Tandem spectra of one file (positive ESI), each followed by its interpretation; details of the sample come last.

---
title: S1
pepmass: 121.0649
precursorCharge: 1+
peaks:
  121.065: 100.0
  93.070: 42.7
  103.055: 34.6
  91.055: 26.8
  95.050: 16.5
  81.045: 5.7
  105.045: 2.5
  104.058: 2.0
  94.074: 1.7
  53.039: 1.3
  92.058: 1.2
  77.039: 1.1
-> Composition C8H9O+; not identified further. Possibly formed in the source. RT = 23 s.
Assigned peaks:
m/z 91.055 C7H7+
m/z 93.070 C7H9+
m/z 95.050 C6H7O+
m/z 103.055 C8H7+
m/z 121.065 C8H9O+ precursor

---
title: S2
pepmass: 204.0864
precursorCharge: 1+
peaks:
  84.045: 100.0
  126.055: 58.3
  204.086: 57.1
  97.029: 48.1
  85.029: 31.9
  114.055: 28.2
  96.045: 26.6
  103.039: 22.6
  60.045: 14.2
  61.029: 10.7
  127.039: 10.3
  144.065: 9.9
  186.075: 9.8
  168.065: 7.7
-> Composition C8H14NO5+; not identified further. Class: Organooxygen compounds. RT = 24 s.
Assigned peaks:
m/z 60.045 C2H6NO+
m/z 61.029 C2H5O2+
m/z 84.045 C4H6NO+
m/z 85.029 C4H5O2+
m/z 96.045 C5H6NO+
m/z 97.029 C5H5O2+
m/z 103.039 C4H7O3+
m/z 114.055 C5H8NO2+
m/z 126.055 C6H8NO2+
m/z 127.039 C6H7O3+
m/z 144.065 C6H10NO3+
m/z 168.065 C8H10NO3+
m/z 204.086 C8H14NO5+ precursor

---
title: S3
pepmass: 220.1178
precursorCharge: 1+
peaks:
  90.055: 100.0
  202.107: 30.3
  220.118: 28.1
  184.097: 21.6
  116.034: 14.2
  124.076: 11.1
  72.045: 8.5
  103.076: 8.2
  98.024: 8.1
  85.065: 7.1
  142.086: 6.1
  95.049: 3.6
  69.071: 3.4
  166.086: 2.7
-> [M+H]+ of pantothenic acid (C9H17NO5); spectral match. CC(C)(CO)C(O)C(=O)NCCC(=O)O. RT = 32 s.
Assigned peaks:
m/z 69.071 C5H9+
m/z 72.045 C3H6NO+
m/z 85.065 C5H9O+
m/z 90.055 C3H8NO2+
m/z 95.049 C6H7O+
m/z 98.024 C4H4NO2+
m/z 103.076 C5H11O2+ (piece *C(O)C(C)(C)CO)
m/z 116.034 C4H6NO3+ (piece *C(=O)NCCC(=O)O)
m/z 124.076 C7H10NO+
m/z 142.086 C7H12NO2+
m/z 166.086 C9H12NO2+
m/z 184.097 C9H14NO3+
m/z 202.107 C9H16NO4+
m/z 220.118 C9H18NO5+ precursor

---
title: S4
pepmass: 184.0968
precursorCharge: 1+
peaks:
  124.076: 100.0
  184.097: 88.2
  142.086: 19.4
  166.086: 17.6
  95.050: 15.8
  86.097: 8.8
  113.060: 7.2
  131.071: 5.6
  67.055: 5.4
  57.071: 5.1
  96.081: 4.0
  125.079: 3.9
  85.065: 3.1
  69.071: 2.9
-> Composition C9H14NO3+; not identified further. Possibly an in-source product of S3. RT = 33 s.
Assigned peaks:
m/z 57.071 C4H9+
m/z 67.055 C5H7+
m/z 86.097 C5H12N+
m/z 95.050 C6H7O+
m/z 96.081 C6H10N+
m/z 113.060 C6H9O2+
m/z 124.076 C7H10NO+
m/z 131.071 C6H11O3+
m/z 142.086 C7H12NO2+
m/z 166.086 C9H12NO2+
m/z 184.097 C9H14NO3+ precursor

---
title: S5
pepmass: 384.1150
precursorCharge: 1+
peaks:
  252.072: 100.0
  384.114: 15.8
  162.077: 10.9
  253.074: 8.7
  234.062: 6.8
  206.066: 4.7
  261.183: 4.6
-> [M+H]+ of C14H17N5O8: S-N6-succinyladenosine, O=C(O)CC(Nc1ncnc2c1ncn2C1OC(CO)C(O)C1O)C(=O)O. RT = 33 s.
Assigned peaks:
m/z 162.077 C7H8N5+
m/z 206.066 C7H12NO6+
m/z 384.114 C14H18N5O8+ precursor
Chance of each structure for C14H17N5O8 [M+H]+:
0.92 S-N6-succinyladenosine, O=C(O)CC(Nc1ncnc2c1ncn2C1OC(CO)C(O)C1O)C(=O)O
0.08 none of these

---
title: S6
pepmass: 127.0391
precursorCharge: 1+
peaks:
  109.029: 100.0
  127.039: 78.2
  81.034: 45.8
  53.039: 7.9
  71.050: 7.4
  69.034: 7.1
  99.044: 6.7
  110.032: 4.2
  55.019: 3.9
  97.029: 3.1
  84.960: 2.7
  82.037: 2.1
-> Composition C6H7O3+; not identified further. RT = 34 s.
Assigned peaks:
m/z 53.039 C4H5+
m/z 69.034 C4H5O+
m/z 71.050 C4H7O+
m/z 81.034 C5H5O+
m/z 99.044 C5H7O2+
m/z 109.029 C6H5O2+
m/z 127.039 C6H7O3+ precursor

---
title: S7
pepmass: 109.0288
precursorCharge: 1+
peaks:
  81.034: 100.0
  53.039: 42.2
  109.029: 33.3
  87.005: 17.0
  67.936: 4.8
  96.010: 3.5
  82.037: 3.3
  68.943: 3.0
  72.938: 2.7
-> Composition C6H5O2+; not identified further. RT = 50 s.
Assigned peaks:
m/z 53.039 C4H5+
m/z 81.034 C5H5O+
m/z 109.029 C6H5O2+ precursor
Chance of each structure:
0.27 1,4-benzoquinone, O=C1C=CC(=O)C=C1 as [M+H]+
0.10 5-Hydroxymethyl-2-furancarboxaldehyde, O=Cc1ccc(CO)o1 as [M+H-H2O]+
0.06 1,2-Benzoquinone, O=C1C=CC=CC1=O as [M+H]+
0.57 none of these

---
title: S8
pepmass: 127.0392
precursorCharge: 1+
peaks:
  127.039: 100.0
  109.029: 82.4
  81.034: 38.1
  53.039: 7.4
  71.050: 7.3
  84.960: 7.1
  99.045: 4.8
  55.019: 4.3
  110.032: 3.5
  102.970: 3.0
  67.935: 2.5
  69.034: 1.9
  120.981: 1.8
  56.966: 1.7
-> Composition C6H7O3+; not identified further. RT = 64 s.
Assigned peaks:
m/z 53.039 C4H5+
m/z 55.019 C3H3O+
m/z 71.050 C4H7O+
m/z 81.034 C5H5O+
m/z 99.045 C5H7O2+
m/z 109.029 C6H5O2+
m/z 127.039 C6H7O3+ precursor

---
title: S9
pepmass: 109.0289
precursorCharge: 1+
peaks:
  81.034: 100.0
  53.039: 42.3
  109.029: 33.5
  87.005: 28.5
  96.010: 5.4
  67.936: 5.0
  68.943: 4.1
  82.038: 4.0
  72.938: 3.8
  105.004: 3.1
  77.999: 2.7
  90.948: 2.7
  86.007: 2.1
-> Composition C6H5O2+; not identified further. RT = 81 s.
Assigned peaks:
m/z 53.039 C4H5+
m/z 81.034 C5H5O+
m/z 109.029 C6H5O2+ precursor
Chance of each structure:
0.27 1,4-benzoquinone, O=C1C=CC(=O)C=C1 as [M+H]+
0.10 5-Hydroxymethyl-2-furancarboxaldehyde, O=Cc1ccc(CO)o1 as [M+H-H2O]+
0.06 1,2-Benzoquinone, O=C1C=CC=CC1=O as [M+H]+
0.57 none of these

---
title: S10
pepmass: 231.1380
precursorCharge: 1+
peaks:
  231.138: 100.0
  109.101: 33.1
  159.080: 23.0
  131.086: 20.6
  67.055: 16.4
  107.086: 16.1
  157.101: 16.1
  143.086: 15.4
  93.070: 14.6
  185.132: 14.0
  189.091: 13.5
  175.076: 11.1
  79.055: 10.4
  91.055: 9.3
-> Composition C15H19O2+; not identified further. RT = 188 s.
Assigned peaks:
m/z 67.055 C5H7+
m/z 79.055 C6H7+
m/z 91.055 C7H7+
m/z 93.070 C7H9+
m/z 107.086 C8H11+
m/z 109.101 C8H13+
m/z 131.086 C10H11+
m/z 143.086 C11H11+
m/z 157.101 C12H13+
m/z 159.080 C11H11O+
m/z 175.076 C11H11O2+
m/z 185.132 C14H17+
m/z 189.091 C12H13O2+
m/z 231.138 C15H19O2+ precursor

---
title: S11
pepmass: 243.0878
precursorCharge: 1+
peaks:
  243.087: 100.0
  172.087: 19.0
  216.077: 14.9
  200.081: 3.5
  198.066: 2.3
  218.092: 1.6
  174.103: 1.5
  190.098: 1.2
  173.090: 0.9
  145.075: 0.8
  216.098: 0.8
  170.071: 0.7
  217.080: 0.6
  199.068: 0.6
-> Neutral formula C12H10N4O2 ([M+H]+); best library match lumichrome, SMILES Cc1cc2nc3nc(O)nc(O)c3nc2cc1C. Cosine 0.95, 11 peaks. RT = 192 s.
Assigned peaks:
m/z 172.087 C10H10N3+
m/z 198.066 C11H8N3O+
m/z 216.077 C11H10N3O2+
m/z 243.087 C12H11N4O2+ precursor

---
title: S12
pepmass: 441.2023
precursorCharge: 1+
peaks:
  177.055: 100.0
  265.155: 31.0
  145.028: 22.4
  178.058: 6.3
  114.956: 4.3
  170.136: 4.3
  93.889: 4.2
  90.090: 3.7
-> [M+H]+ of C24H28N2O6: Diferuloyl putrescine, COc1cc(C=CC(=O)NCCCCNC(=O)C=Cc2ccc(O)c(OC)c2)ccc1O. RT = 211 s.
Assigned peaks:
m/z 145.028 C9H5O2+
m/z 177.055 C10H9O3+ feruloyl acylium
m/z 265.155 C14H21N2O3+ (piece *NCCCCNC(=O)C=Cc1ccc(O)c(OC)c1)
Chance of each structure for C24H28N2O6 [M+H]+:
0.94 Diferuloyl putrescine, COc1cc(C=CC(=O)NCCCCNC(=O)C=Cc2ccc(O)c(OC)c2)ccc1O
0.06 none of these

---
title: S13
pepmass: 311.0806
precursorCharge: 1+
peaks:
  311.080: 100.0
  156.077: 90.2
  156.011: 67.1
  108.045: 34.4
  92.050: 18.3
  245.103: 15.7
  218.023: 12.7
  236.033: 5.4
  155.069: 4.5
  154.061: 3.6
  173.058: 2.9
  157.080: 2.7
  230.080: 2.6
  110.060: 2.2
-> C12H14N4O4S, seen as [M+H]+. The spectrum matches Sulfadimethoxine, COc1cc(NS(=O)(=O)c2ccc(N)cc2)nc(OC)n1 (MSI level 2). Alternative with the same formula: Sulfadoxine (COc1ncnc(NS(=O)(=O)c2ccc(N)cc2)c1OC). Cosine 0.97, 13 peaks. RT = 216 s.
Assigned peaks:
m/z 92.050 C6H6N+
m/z 108.045 C6H6NO+
m/z 110.060 C6H8NO+
m/z 154.061 C6H8N3O2+
m/z 156.011 C6H6NO2S+
m/z 156.077 C6H10N3O2+
m/z 218.023 C6H8N3O4S+
m/z 245.103 C12H13N4O2+
m/z 311.080 C12H15N4O4S+ precursor

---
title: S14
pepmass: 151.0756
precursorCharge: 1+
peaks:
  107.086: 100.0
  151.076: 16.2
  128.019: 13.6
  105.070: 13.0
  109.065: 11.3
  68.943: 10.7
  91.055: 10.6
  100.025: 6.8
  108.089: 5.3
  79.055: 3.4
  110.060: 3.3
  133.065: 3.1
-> Ion C9H11O2+, likely [M+H]+ of C9H10O2; structure open. Class: Benzene and substituted derivatives. RT = 250 s.
Assigned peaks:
m/z 91.055 C7H7+
m/z 105.070 C8H9+
m/z 107.086 C8H11+
m/z 109.065 C7H9O+
m/z 151.076 C9H11O2+ precursor
Chance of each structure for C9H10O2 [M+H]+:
0.22 3,4-Dimethylbenzoic acid, Cc1ccc(C(=O)O)cc1C
0.09 Hydrocinnamic acid, O=C(O)CCc1ccccc1
0.08 3,5-dimethylbenzoic acid, Cc1cc(C)cc(C(=O)O)c1
0.07 2,3-dimethylbenzoic acid, Cc1cccc(C(=O)O)c1C
0.05 2,4-dimethylbenzoic acid, Cc1ccc(C(=O)O)c(C)c1
0.49 none of these

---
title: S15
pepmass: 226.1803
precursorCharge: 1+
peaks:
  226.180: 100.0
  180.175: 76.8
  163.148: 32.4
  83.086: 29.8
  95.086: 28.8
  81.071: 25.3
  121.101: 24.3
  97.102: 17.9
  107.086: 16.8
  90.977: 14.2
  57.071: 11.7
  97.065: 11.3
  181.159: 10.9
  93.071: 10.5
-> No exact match. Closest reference: FA 13:1;O2 ([M+H-H2O]+ 227.1642), shifted by -0.9840 (+HN -O). (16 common, 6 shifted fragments) Ion formula C13H24NO2+. Suggests O replaced by NH (such as acid to amide). The link is tentative. RT = 260 s.
Assigned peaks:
m/z 57.071 C4H9+
m/z 81.071 C6H9+
m/z 83.086 C6H11+
m/z 93.071 C7H9+
m/z 95.086 C7H11+
m/z 97.065 C6H9O+
m/z 97.102 C7H13+
m/z 107.086 C8H11+
m/z 121.101 C9H13+
m/z 163.148 C12H19+
m/z 180.175 C12H22N+
m/z 181.159 C12H21O+
m/z 226.180 C13H24NO2+ precursor

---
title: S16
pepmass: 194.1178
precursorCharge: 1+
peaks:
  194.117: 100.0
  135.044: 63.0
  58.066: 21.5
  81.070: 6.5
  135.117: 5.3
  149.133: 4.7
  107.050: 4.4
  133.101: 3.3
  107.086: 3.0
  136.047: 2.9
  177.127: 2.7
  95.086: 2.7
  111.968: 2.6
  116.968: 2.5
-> Composition C11H16NO2+; not identified further. RT = 263 s.
Assigned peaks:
m/z 58.066 C3H8N+
m/z 81.070 C6H9+
m/z 95.086 C7H11+
m/z 107.050 C7H7O+
m/z 107.086 C8H11+
m/z 133.101 C10H13+
m/z 135.044 C8H7O2+
m/z 135.117 C10H15+
m/z 194.117 C11H16NO2+ precursor
Chance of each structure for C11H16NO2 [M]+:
0.30 (4-carboxyphenyl)methyl-trimethylazanium, C[N+](C)(C)Cc1ccc(C(=O)O)cc1
0.70 none of these

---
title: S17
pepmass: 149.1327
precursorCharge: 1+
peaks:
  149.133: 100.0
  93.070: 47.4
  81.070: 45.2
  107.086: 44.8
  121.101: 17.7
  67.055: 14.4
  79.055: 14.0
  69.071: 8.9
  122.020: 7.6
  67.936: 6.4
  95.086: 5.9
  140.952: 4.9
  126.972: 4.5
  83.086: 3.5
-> Composition C11H17+; not identified further. RT = 264 s.
Assigned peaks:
m/z 67.055 C5H7+
m/z 69.071 C5H9+
m/z 79.055 C6H7+
m/z 81.070 C6H9+
m/z 83.086 C6H11+
m/z 93.070 C7H9+
m/z 95.086 C7H11+
m/z 107.086 C8H11+
m/z 121.101 C9H13+
m/z 149.133 C11H17+ precursor

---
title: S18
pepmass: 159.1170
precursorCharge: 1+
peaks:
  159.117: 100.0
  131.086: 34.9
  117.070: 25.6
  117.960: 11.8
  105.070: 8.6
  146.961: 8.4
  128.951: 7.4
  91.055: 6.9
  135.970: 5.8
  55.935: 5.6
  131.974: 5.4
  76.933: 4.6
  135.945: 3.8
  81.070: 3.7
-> Composition C12H15+; not identified further. RT = 265 s.
Assigned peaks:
m/z 81.070 C6H9+
m/z 91.055 C7H7+
m/z 105.070 C8H9+
m/z 117.070 C9H9+
m/z 131.086 C10H11+
m/z 159.117 C12H15+ precursor
Chance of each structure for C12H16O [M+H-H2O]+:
0.09 4,6-dimethyl-1,2,3,4-tetrahydronaphthalen-1-ol, Cc1ccc2c(c1)C(C)CCC2O
0.09 1,6-dimethyl-3,4-dihydro-2H-naphthalen-1-ol, Cc1ccc2c(c1)CCCC2(C)O
0.05 4,5-dimethyl-1,2,3,4-tetrahydronaphthalen-1-ol, Cc1cccc2c1C(C)CCC2O
0.03 2,2,5-trimethyl-1,3-dihydroinden-1-ol, Cc1ccc2c(c1)CC(C)(C)C2O
0.74 none of these

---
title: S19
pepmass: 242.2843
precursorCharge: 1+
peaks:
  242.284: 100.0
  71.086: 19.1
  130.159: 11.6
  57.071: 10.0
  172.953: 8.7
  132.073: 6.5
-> Composition C16H36N+; not identified further. RT = 319 s.
Assigned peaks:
m/z 57.071 C4H9+
m/z 71.086 C5H11+
m/z 130.159 C8H20N+
m/z 242.284 C16H36N+ precursor

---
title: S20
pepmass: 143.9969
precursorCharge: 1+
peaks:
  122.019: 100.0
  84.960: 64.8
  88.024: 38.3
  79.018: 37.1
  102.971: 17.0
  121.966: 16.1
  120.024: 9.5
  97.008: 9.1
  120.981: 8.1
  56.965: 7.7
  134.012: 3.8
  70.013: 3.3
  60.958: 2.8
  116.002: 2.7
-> Unassigned. RT = 321 s

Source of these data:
Instrument: Q Exactive
Sample: strain: Sprague Dawley; extract: methanol-water methanol-water (1:1); method: C18 reverse phase, positive mode, Q Exactive; run type: medium control
Data set: ONR Primary - Stool and Plasma
